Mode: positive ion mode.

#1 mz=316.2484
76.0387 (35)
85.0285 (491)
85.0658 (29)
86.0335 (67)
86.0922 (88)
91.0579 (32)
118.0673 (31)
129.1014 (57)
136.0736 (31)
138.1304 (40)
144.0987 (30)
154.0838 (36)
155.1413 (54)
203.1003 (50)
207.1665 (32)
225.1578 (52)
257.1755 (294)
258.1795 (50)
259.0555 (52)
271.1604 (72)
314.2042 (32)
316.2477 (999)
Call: Ion formula C17H34NO4+; adduct and structure open. Class: Fatty Acyls. RT = 3.2 min.
Annotated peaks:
  m/z 76.0387 C2H6NO2+
  m/z 85.0285 C4H5O2+
  m/z 85.0658 C5H9O+
  m/z 257.1755 C14H25O4+ (loss of C3H9N)
  m/z 316.2477 C17H34NO4+ precursor

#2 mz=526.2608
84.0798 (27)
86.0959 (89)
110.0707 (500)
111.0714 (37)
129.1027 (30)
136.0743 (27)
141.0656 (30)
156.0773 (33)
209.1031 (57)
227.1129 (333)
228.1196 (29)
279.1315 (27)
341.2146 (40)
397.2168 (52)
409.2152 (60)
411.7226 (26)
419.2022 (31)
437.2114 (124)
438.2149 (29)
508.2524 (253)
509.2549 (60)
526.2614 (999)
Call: Ion C22H36N7O8+, likely [M+H]+ of C22H35N7O8; structure open. Class: Polypeptides. RT = 0.6 min.
Ranked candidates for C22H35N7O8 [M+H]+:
  14% CCC(C)C(NC(=O)CNC(=O)C(N)CCC(=O)O)C(=O)NC(Cc1cnc[nH]1)C(=O)NC(C)C(=O)O (in silico)
  8% CC(C)CC(NC(=O)CNC(=O)C(N)CCC(=O)O)C(=O)NC(Cc1cnc[nH]1)C(=O)NC(C)C(=O)O
  78% not listed
Annotated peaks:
  m/z 84.0798 C5H10N+
  m/z 86.0959 C5H12N+
  m/z 110.0707 C5H8N3+
  m/z 136.0743 C8H10NO+
  m/z 141.0656 C6H9N2O2+
  m/z 209.1031 C9H13N4O2+
  m/z 397.2168 C17H29N6O5+
  m/z 419.2022 C19H27N6O5+
  m/z 437.2114 C19H29N6O6+ (loss of C3H7NO2)
  m/z 508.2524 C22H34N7O7+ (loss of H2O)
  m/z 526.2614 C22H36N7O8+ precursor

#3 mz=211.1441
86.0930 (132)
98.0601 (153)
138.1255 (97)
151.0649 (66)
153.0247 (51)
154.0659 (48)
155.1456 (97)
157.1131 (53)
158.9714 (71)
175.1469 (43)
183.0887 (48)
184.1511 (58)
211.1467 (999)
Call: No confident match or formula. RT = 4.8 min

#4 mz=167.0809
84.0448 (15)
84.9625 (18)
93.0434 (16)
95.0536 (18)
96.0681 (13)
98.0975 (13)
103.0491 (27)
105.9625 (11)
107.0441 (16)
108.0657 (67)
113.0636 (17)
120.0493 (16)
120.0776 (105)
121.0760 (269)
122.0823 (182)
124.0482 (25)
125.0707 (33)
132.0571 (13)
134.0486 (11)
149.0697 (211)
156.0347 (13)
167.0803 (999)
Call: Ion C8H11N2O2+, likely [M+H]+ of C8H10N2O2; structure open. RT = 1.4 min.
Annotated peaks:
  m/z 84.0448 C4H6NO+ (loss of C4H5NO)
  m/z 93.0434 C5H5N2+ (loss of C3H6O2)
  m/z 103.0491 C3H7N2O2+ (loss of C5H4)
  m/z 121.0760 C7H9N2+ (loss of CH2O2)
  m/z 122.0823 C7H10N2+•
  m/z 125.0707 C6H9N2O+ (loss of C2H2O)
  m/z 149.0697 C8H9N2O+ (loss of H2O)
  m/z 167.0803 C8H11N2O2+ precursor

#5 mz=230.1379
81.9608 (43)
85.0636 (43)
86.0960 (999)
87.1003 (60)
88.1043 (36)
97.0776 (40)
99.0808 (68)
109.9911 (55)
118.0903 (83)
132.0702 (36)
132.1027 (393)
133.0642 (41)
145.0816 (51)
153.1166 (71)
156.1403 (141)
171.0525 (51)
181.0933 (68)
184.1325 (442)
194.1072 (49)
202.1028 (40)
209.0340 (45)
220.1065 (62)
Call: Ion C11H20NO4+, likely [M+H]+ of C11H19NO4; structure open. Class: Carboxylic acids and derivatives. RT = 3.1 min.
Annotated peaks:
  m/z 85.0636 C5H9O+
  m/z 86.0960 C5H12N+
  m/z 99.0808 C6H11O+
  m/z 132.1027 C6H14NO2+ (loss of C5H6O2)
  m/z 133.0642 C9H9O+ (loss of C2H11NO3)
  m/z 184.1325 C10H18NO2+ (loss of CH2O2)

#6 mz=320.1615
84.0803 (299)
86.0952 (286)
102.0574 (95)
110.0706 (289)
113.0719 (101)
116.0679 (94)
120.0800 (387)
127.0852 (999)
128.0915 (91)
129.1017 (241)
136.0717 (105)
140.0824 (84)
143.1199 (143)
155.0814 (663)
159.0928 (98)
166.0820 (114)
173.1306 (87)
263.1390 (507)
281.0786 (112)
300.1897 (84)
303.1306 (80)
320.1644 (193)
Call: Ion C16H22N3O4+, likely [M+H]+ of C16H21N3O4; structure open. RT = 2.0 min.
Ranked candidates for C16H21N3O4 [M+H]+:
  9% Gly-Phe-Pro, NCC(=O)NC(Cc1ccccc1)C(=O)N1CCCC1C(=O)O
  9% Gly-Pro-Phe, NCC(=O)N1CCCC1C(=O)NC(Cc1ccccc1)C(=O)O
  82% not listed
Annotated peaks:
  m/z 84.0803 C5H10N+
  m/z 86.0952 C5H12N+
  m/z 110.0706 C5H8N3+
  m/z 127.0852 C6H11N2O+
  m/z 136.0717 C3H10N3O3+
  m/z 140.0824 C6H10N3O+
  m/z 155.0814 C7H11N2O2+
  m/z 166.0820 C4H12N3O4+
  m/z 173.1306 C13H17+
  m/z 263.1390 C14H19N2O3+ (loss of C2H3NO)
  m/z 303.1306 C16H19N2O4+ (loss of NH3)

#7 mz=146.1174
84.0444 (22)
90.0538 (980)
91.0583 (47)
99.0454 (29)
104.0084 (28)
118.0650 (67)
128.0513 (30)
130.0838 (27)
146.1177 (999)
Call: Ion formula C7H16NO2+; adduct and structure open. RT = 0.9 min.
Annotated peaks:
  m/z 90.0538 C3H8NO2+ (loss of C4H8)
  m/z 146.1177 C7H16NO2+ precursor

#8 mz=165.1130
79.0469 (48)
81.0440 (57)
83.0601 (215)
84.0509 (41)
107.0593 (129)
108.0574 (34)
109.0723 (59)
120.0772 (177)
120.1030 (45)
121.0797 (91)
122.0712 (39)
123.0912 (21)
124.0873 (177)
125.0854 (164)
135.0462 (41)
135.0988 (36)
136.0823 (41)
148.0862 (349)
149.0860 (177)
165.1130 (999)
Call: Ion formula C8H13N4+; adduct and structure open. RT = 10.0 min.
Annotated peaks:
  m/z 81.0440 C4H5N2+ (loss of C4H8N2)
  m/z 83.0601 C4H7N2+ (loss of C4H6N2)
  m/z 107.0593 C6H7N2+ (loss of C2H6N2)
  m/z 122.0712 C6H8N3+ (loss of C2H5N)
  m/z 123.0912 C7H11N2+ (loss of CH2N2)
  m/z 124.0873 C6H10N3+ (loss of C2H3N)
  m/z 148.0862 C8H10N3+ (loss of NH3)
  m/z 165.1130 C8H13N4+ precursor

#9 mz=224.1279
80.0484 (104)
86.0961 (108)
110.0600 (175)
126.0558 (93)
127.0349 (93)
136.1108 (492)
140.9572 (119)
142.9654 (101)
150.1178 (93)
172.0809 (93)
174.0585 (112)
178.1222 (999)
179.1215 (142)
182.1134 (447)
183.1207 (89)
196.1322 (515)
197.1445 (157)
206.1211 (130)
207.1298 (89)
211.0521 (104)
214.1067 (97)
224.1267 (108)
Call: Ion formula C12H18NO3+; adduct and structure open. RT = 3.2 min.
Annotated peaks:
  m/z 80.0484 C5H6N+
  m/z 86.0961 C5H12N+
  m/z 110.0600 C6H8NO+
  m/z 126.0558 C6H8NO2+ (loss of C6H10O)
  m/z 136.1108 C9H14N+ (loss of C3H4O3)
  m/z 178.1222 C11H16NO+ (loss of CH2O2)
  m/z 196.1322 C11H18NO2+ (loss of CO)
  m/z 224.1267 C12H18NO3+ precursor

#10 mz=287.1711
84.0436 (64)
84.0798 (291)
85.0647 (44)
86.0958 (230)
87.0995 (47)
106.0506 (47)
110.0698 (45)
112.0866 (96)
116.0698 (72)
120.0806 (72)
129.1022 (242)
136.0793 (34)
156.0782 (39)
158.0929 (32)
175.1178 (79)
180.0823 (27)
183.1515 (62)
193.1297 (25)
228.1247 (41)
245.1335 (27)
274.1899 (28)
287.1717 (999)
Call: Ion C12H23N4O4+, likely [M+H]+ of C12H22N4O4; structure open. Class: Carboxylic acids and derivatives. RT = 2.2 min.
Annotated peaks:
  m/z 84.0436 C4H6NO+
  m/z 84.0798 C5H10N+
  m/z 85.0647 C5H9O+
  m/z 86.0958 C5H12N+
  m/z 106.0506 C3H8NO3+
  m/z 110.0698 C5H8N3+
  m/z 112.0866 C5H10N3+
  m/z 116.0698 C5H10NO2+
  m/z 158.0929 C6H12N3O2+
  m/z 175.1178 C6H15N4O2+
  m/z 193.1297 C6H17N4O3+ (loss of C6H6O)
  m/z 287.1717 C12H23N4O4+ precursor

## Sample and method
Organism listed for the study: Homo sapiens
MS platform: maXis
This injection: extract: SPE, 100% methanol elution; medium: reinforced clostridial medium; strain: Staphylococcus lugdunensis M23590; material: culture supernatant; setting: aerobic; method: C18 reverse phase, positive ESI, maXis Impact HD
Title: HMP cultures full set
Repository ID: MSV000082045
